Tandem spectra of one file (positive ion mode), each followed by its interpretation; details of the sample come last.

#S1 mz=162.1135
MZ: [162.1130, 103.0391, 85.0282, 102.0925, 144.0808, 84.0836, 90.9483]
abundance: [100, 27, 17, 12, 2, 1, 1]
The ion is C7H16NO3+. Elutes at 16 s.
Peak assignments: 162.1130: C7H16NO3+ precursor; 103.0391: C4H7O3+ (loss of C3H9N); 85.0282: C4H5O2+ (loss of C3H11NO)

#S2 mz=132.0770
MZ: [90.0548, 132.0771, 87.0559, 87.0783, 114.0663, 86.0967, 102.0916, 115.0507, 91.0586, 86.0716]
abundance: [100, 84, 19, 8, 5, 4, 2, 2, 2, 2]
The ion is C4H10N3O2+. Elutes at 19 s.
Peak assignments: 132.0771: C4H10N3O2+ precursor; 114.0663: C4H8N3O+ (loss of H2O); 90.0548: C3H8NO2+ (loss of CH2N2); 87.0559: C3H7N2O+ (loss of CH3NO)

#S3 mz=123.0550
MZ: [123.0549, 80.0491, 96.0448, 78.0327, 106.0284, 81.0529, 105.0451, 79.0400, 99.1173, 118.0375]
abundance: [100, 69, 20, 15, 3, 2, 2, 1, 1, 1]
The ion is C6H7N2O+. Class: Pyridines and derivatives. Elutes at 22 s.
Peak assignments: 123.0549: C6H7N2O+ precursor; 96.0448: C5H6NO+ (loss of HCN); 80.0491: C5H6N+ (loss of HNCO)

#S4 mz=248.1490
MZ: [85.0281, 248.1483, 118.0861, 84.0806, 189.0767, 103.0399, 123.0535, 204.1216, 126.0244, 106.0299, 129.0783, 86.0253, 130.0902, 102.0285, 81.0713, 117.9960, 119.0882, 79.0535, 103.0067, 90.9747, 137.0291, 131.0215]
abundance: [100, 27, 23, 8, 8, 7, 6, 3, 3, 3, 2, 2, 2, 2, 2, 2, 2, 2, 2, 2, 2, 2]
Level 3: CAR 4:0;O | C11H21NO5 | [M+H]+. Elutes at 23 s.
Peak assignments: 248.1483: C11H22NO5+ precursor; 189.0767: C8H13O5+ (loss of C3H9N); 118.0861: C5H12NO2+; 103.0399: C4H7O3+; 85.0281: C4H5O2+; 84.0806: C5H10N+

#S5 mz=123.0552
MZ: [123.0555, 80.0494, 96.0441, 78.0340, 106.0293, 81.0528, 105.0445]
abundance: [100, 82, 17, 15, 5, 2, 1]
The ion is C6H7N2O+. Elutes at 23 s.
Peak assignments: 123.0555: C6H7N2O+ precursor; 106.0293: C6H4NO+ (loss of NH3); 96.0441: C5H6NO+ (loss of HCN); 80.0494: C5H6N+ (loss of HNCO); 78.0340: C5H4N+ (loss of CH3NO)

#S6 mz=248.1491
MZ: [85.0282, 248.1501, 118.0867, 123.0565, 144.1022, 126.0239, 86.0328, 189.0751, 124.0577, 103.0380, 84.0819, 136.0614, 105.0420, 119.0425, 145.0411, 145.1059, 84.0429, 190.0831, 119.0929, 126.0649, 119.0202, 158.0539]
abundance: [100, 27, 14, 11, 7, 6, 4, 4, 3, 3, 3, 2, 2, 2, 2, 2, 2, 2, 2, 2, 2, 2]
Lipid: CAR 4:0;O (C11H21NO5, [M+H]+). Elutes at 25 s.
Peak assignments: 248.1501: C11H22NO5+ precursor; 189.0751: C8H13O5+ (loss of C3H9N); 144.1022: C7H14NO2+; 118.0867: C5H12NO2+; 85.0282: C4H5O2+

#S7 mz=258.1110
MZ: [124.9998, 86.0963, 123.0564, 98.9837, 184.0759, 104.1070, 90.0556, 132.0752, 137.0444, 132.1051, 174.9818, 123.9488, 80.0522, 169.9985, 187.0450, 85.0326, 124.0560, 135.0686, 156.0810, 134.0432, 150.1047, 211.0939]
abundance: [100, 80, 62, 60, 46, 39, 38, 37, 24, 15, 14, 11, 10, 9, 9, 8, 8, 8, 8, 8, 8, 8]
The ion is C8H21NO6P+. Elutes at 27 s.
Peak assignments: 124.9998: C2H6O4P+; 104.1070: C5H14NO+; 98.9837: H4O4P+; 90.0556: C3H8NO2+; 86.0963: C5H12N+

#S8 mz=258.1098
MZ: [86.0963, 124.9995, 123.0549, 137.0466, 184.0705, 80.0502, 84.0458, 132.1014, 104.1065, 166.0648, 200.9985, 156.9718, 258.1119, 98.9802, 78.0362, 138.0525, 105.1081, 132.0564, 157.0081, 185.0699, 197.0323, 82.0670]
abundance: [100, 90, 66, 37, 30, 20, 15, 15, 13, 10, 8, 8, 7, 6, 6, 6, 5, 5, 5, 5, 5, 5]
The ion is C8H21NO6P+. Elutes at 28 s.
Peak assignments: 258.1119: C8H21NO6P+ precursor; 137.0466: C7H7NO2+•; 132.1014: C6H14NO2+; 124.9995: C2H6O4P+; 104.1065: C5H14NO+; 86.0963: C5H12N+; 80.0502: C5H6N+

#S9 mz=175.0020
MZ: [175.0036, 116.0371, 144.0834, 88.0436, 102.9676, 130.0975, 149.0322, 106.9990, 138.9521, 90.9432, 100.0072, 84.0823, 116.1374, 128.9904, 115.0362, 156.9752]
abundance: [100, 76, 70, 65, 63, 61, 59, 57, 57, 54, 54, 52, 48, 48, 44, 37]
Not annotated. Elutes at 30 s.

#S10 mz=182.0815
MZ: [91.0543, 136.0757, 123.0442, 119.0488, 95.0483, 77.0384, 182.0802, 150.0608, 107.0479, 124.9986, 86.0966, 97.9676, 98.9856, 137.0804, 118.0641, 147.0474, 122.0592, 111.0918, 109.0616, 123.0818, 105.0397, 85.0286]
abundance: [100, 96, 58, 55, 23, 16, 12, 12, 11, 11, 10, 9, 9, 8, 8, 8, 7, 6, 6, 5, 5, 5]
C9H11NO3, [M+H]+: Tyrosine or an isomer (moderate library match). NC(Cc1ccc(O)cc1)C(=O)O The spectrum does not separate it from 3-Hydroxyphenylalanine (NC(Cc1cccc(O)c1)C(=O)O). Elutes at 31 s.
Peak assignments: 182.0802: C9H12NO3+ precursor; 136.0757: C8H10NO+ (loss of CH2O2); 123.0442: C7H7O2+ (loss of C2H5NO); 119.0488: C8H7O+ (loss of CH5NO2); 118.0641: C8H8N+ (loss of CH2O2 + H2O); 95.0483: C6H7O+ (loss of C3H5NO2); 91.0543: C7H7+ (loss of C2H5NO3); 77.0384: C6H5+

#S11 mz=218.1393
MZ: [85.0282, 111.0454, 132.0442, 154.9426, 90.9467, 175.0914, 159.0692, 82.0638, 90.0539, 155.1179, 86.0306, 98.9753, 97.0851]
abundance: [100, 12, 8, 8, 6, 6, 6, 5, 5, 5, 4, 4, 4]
The ion is C10H20NO4+. Elutes at 32 s.
Peak assignments: 90.0539: C3H8NO2+; 85.0282: C4H5O2+

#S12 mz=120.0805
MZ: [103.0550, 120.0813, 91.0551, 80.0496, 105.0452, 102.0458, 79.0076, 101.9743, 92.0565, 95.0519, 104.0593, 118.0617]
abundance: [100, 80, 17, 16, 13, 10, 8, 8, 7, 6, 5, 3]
The ion is C8H10N+. Elutes at 34 s.
Peak assignments: 120.0813: C8H10N+ precursor; 103.0550: C8H7+ (loss of NH3); 91.0551: C7H7+ (loss of CH3N); 80.0496: C5H6N+ (loss of C3H4)

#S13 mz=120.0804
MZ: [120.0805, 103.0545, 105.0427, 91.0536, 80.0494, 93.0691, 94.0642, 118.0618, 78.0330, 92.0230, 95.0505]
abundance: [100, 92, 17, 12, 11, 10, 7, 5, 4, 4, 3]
The ion is C8H10N+. Elutes at 36 s.
Peak assignments: 120.0805: C8H10N+ precursor; 103.0545: C8H7+ (loss of NH3); 94.0642: C6H8N+ (loss of C2H2); 93.0691: C7H9+ (loss of HCN); 91.0536: C7H7+ (loss of CH3N); 80.0494: C5H6N+ (loss of C3H4); 78.0330: C5H4N+ (loss of C3H6)

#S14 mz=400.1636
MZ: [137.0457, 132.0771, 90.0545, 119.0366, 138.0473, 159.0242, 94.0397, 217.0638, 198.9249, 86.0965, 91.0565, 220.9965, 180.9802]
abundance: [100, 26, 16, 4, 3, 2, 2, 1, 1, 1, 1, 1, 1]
No confident match or formula. Elutes at 37 s.

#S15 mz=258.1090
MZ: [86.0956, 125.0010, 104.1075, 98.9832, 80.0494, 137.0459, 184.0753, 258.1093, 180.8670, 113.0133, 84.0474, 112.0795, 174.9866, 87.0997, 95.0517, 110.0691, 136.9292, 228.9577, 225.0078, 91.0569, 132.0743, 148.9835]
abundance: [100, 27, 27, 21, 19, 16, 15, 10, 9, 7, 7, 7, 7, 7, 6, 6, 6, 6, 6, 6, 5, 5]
The ion is C8H21NO6P+. Elutes at 37 s.
Peak assignments: 258.1093: C8H21NO6P+ precursor; 104.1075: C5H14NO+; 98.9832: H4O4P+; 86.0956: C5H12N+; 80.0494: C5H6N+

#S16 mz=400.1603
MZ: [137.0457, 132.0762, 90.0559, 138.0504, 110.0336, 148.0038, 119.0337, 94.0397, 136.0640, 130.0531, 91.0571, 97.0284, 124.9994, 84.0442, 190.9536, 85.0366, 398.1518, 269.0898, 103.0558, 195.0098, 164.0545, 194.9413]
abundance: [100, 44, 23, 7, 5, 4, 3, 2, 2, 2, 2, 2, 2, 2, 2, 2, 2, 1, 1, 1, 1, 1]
No annotation. Elutes at 38 s.

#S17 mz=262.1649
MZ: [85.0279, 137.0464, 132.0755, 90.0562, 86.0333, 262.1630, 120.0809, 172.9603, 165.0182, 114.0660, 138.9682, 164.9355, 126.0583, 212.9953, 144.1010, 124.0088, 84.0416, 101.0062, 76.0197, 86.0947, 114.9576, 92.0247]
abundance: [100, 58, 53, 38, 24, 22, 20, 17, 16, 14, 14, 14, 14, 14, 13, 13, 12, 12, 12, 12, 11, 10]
[M+H]+ of CAR 5:0;O, C12H23NO5 (rule-based lipid annotation). Elutes at 38 s.
Peak assignments: 262.1630: C12H24NO5+ precursor; 144.1010: C7H14NO2+; 137.0464: C7H7NO2+•; 120.0809: C8H10N+; 92.0247: C6H4O+•; 85.0279: C4H5O2+

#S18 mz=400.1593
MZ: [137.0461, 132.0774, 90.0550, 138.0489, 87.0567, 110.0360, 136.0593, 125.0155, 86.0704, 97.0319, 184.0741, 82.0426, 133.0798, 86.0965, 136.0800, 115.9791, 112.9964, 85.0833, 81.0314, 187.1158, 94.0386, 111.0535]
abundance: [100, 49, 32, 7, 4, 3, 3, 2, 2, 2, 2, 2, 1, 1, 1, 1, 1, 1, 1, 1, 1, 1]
Not annotated. Elutes at 39 s.

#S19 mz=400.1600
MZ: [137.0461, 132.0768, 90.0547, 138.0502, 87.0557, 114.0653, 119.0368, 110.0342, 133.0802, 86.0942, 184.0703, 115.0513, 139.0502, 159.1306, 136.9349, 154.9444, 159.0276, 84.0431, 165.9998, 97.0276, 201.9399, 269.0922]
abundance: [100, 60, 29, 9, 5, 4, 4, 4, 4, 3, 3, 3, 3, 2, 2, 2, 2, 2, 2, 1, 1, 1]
Unknown. Elutes at 40 s.

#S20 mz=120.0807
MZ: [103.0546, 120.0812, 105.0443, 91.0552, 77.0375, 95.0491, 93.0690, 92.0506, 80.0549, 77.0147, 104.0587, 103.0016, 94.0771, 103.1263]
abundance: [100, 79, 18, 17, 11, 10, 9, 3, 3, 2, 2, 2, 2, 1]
The ion is C8H10N+. Elutes at 45 s.
Peak assignments: 120.0812: C8H10N+ precursor; 103.0546: C8H7+ (loss of NH3); 93.0690: C7H9+ (loss of HCN); 91.0552: C7H7+ (loss of CH3N)

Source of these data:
Organism or sample type: Mus musculus
Acquired on: maXis
Study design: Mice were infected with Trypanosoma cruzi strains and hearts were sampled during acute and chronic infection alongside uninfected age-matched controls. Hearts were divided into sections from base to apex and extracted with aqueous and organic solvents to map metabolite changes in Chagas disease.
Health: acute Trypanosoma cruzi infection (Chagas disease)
Material: heart tissue
Title: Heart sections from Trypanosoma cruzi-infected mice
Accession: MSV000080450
